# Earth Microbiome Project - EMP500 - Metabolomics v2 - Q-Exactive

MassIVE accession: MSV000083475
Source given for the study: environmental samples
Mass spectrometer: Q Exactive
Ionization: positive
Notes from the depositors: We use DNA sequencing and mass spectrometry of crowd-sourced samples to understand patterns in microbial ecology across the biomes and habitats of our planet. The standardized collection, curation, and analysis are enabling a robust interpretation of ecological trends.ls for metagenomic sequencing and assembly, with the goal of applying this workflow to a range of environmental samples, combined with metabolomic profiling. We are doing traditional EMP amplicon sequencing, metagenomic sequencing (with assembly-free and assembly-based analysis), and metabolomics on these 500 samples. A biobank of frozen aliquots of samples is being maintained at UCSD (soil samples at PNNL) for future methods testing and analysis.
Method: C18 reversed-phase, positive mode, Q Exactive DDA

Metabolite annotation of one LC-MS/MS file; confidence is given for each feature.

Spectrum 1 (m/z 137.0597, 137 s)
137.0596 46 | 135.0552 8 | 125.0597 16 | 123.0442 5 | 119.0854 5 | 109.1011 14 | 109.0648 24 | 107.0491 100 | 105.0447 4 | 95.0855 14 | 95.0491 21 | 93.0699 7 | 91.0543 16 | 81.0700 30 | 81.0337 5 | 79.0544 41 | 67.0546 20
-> Fragments: 107.0491 C7H7O+, 81.0700 C6H9+, 79.0544 C6H7+. The ion is C8H9O2+.

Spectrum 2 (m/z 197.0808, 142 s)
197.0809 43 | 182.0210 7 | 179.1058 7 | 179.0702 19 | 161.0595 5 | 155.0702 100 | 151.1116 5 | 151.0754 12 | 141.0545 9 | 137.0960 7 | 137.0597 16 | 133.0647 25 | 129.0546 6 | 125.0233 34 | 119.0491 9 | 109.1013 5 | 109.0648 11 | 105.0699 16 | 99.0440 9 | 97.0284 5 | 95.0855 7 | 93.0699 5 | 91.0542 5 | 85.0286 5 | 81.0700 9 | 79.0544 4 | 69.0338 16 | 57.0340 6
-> The ion is C10H13O4+.

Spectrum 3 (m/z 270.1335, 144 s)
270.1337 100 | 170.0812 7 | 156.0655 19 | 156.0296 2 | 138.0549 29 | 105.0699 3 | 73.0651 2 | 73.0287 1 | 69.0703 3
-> Peaks explained: 170.0812 C8H12NO3+, 156.0655 C7H10NO3+, 138.0549 C7H8NO2+. The ion is C13H20NO5+.

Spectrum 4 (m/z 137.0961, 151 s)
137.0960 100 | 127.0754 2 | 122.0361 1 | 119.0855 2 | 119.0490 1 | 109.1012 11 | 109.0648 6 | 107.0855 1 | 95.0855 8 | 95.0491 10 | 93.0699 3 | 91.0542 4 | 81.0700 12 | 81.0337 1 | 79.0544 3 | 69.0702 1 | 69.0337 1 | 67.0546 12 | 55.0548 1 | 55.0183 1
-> The ion is C9H13O+.

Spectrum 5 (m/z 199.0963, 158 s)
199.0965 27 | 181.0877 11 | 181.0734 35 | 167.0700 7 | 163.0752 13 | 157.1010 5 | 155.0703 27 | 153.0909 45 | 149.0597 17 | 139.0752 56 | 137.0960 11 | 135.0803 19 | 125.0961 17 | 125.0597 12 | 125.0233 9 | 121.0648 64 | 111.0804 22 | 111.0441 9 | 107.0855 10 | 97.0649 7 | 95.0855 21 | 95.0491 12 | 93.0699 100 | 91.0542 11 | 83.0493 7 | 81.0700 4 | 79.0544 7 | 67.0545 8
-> Ion C10H15O4+, likely [M+H]+ of C10H14O4; structure open.

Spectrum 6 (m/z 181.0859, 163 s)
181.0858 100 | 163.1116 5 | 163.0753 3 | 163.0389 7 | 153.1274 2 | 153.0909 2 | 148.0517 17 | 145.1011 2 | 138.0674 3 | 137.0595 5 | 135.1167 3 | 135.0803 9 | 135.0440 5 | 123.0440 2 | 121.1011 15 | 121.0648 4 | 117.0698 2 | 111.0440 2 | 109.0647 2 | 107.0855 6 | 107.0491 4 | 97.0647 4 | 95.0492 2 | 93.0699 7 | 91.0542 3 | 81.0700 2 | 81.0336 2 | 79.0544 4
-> Fragment formulas: 135.0803 C9H11O+, 107.0855 C8H11+, 93.0699 C7H9+. The ion is C10H13O3+.

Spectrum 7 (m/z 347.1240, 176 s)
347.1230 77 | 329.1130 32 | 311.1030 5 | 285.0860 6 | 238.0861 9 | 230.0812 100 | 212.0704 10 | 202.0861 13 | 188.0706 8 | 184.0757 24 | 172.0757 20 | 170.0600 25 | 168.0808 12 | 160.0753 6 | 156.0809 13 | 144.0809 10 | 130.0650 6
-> Peaks explained: 329.1130 C17H17N2O5+, 230.0812 C13H12NO3+, 170.0600 C11H8NO+. Ion C17H19N2O6+, likely [M+H]+ of C17H18N2O6; structure open.

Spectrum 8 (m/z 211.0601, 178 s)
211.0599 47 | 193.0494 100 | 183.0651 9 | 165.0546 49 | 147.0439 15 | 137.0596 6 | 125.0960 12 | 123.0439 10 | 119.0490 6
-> Fragments: 193.0494 C10H9O4+, 165.0546 C9H9O3+. The ion is C10H11O5+.

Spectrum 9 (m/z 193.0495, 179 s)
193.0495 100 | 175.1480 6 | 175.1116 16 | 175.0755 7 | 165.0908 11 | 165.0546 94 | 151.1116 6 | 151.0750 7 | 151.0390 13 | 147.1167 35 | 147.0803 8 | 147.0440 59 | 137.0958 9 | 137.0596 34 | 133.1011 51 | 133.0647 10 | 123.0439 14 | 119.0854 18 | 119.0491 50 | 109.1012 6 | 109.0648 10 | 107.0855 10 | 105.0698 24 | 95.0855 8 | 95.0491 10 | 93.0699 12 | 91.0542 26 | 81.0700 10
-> Main product ions: 165.0546 C9H9O3+, 147.0440 C9H7O2+, 137.0596 C8H9O2+, 119.0491 C8H7O+, 105.0698 C8H9+, 91.0542 C7H7+. The ion is C10H9O4+.

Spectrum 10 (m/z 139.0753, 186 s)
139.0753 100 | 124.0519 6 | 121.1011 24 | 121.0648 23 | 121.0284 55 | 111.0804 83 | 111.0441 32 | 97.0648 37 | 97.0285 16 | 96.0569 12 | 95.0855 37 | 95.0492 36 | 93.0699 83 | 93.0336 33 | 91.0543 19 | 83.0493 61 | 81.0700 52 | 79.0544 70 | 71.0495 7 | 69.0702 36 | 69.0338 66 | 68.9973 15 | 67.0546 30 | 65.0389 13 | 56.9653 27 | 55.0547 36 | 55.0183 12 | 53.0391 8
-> Assigned ions: 111.0804 C7H11O+, 93.0699 C7H9+, 79.0544 C6H7+. The ion is C8H11O2+.

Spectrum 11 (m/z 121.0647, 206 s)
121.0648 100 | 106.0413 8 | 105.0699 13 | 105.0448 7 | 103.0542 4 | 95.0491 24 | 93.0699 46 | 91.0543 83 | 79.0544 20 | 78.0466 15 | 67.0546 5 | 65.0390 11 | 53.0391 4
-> Fragment formulas: 95.0491 C6H7O+, 93.0699 C7H9+, 91.0543 C7H7+, 79.0544 C6H7+. The ion is C8H9O+. Likely class: Benzene and substituted derivatives.

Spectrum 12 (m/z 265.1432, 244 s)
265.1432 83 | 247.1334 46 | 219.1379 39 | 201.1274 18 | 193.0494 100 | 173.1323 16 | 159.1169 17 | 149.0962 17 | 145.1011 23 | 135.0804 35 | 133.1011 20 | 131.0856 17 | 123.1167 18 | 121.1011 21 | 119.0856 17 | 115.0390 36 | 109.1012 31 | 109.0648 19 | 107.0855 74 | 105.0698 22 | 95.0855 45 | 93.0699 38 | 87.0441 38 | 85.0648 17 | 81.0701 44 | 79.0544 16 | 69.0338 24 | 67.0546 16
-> Fragments: 193.0494 C10H9O4+, 107.0855 C8H11+. The ion is C15H21O4+.

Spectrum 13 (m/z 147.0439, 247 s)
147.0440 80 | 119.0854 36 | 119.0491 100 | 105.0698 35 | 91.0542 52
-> Fragments: 119.0491 C8H7O+, 91.0542 C7H7+. The ion is C9H7O2+. Possibly formed in the source.

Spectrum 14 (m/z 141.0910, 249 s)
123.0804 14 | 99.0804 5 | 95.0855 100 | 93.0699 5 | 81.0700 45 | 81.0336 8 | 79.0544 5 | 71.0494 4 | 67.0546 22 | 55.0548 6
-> Fragment formulas: 123.0804 C8H11O+, 95.0855 C7H11+, 81.0700 C6H9+, 67.0546 C5H7+. Ion C8H13O2+, likely [M+H]+ of C8H12O2; structure open.

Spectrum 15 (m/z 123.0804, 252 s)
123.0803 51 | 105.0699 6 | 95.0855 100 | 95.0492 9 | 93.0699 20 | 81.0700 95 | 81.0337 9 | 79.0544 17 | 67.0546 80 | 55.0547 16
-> Peaks explained: 95.0855 C7H11+, 81.0700 C6H9+. The ion is C8H11O+.

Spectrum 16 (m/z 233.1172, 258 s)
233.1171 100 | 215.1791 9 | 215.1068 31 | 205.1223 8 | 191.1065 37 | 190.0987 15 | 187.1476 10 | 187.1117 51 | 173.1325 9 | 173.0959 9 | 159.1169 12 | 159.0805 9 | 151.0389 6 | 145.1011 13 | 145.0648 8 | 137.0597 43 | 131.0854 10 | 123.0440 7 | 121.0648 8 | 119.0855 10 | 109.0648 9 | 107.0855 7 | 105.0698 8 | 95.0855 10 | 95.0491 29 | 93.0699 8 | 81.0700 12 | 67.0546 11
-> Main product ions: 215.1068 C14H15O2+, 191.1065 C12H15O2+, 187.1117 C13H15O+, 137.0597 C8H9O2+. Ion C14H17O3+, likely [M+H]+ of C14H16O3; structure open.

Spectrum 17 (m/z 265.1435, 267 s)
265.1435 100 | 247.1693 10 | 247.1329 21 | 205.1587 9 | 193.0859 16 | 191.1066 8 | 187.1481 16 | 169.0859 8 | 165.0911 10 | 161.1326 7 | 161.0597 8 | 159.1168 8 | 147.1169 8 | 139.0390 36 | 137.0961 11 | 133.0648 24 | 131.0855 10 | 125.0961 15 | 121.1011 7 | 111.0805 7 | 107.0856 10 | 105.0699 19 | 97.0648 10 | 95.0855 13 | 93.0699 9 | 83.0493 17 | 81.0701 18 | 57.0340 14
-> The ion is C15H21O4+.

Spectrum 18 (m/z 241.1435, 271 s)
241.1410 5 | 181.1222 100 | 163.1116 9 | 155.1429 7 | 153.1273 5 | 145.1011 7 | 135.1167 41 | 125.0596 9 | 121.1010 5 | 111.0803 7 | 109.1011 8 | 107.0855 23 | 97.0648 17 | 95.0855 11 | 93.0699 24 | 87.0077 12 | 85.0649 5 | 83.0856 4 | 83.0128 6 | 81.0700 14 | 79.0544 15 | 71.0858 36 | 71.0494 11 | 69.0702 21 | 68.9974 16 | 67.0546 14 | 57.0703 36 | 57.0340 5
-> Fragments: 181.1222 C11H17O2+, 135.1167 C10H15+, 107.0855 C8H11+, 93.0699 C7H9+, 71.0858 C5H11+, 57.0703 C4H9+. Ion C13H21O4+, likely [M+H]+ of C13H20O4; structure open.
Chance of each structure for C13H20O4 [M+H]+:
  [(2R)-2-heptyl-5-oxo-2H-furan-3-yl] acetate, CCCCCCCC1OC(=O)C=C1OC(C)=O 8%
  (6-hexyl-5-oxo-2H-pyran-2-yl) acetate, CCCCCCC1OC(OC(C)=O)C=CC1=O 5%
  something else 87%

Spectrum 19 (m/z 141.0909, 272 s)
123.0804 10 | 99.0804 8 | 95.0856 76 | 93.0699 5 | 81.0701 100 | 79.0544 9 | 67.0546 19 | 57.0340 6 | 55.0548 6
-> Peaks explained: 95.0856 C7H11+, 81.0701 C6H9+, 67.0546 C5H7+. The ion is C8H13O2+.

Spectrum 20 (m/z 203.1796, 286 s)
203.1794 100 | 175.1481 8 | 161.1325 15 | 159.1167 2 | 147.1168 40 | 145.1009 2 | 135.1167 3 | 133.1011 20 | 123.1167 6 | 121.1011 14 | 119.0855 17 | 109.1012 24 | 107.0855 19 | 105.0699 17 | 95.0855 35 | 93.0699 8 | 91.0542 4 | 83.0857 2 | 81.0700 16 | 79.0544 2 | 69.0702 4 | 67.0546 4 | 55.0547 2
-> Assigned ions: 147.1168 C11H15+, 109.1012 C8H13+, 95.0855 C7H11+. The ion is C15H23+.

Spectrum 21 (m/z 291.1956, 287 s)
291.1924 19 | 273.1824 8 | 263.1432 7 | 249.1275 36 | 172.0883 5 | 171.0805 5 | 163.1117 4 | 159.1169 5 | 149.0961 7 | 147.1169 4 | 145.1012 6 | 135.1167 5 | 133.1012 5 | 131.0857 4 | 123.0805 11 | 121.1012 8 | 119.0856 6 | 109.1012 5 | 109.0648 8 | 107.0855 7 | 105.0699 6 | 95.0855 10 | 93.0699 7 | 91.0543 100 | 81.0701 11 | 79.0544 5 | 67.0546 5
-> Fragments: 123.0805 C8H11O+, 91.0543 C7H7+. The ion is C18H27O3+.

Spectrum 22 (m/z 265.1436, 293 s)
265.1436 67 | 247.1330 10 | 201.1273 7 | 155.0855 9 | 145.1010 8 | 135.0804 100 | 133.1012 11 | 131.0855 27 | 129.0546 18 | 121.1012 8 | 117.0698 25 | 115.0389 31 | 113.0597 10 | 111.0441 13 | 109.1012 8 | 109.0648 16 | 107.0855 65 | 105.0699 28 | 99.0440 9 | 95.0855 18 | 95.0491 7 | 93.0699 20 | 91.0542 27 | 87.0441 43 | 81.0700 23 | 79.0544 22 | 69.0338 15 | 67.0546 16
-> Fragment formulas: 135.0804 C9H11O+, 107.0855 C8H11+. The ion is C15H21O4+.
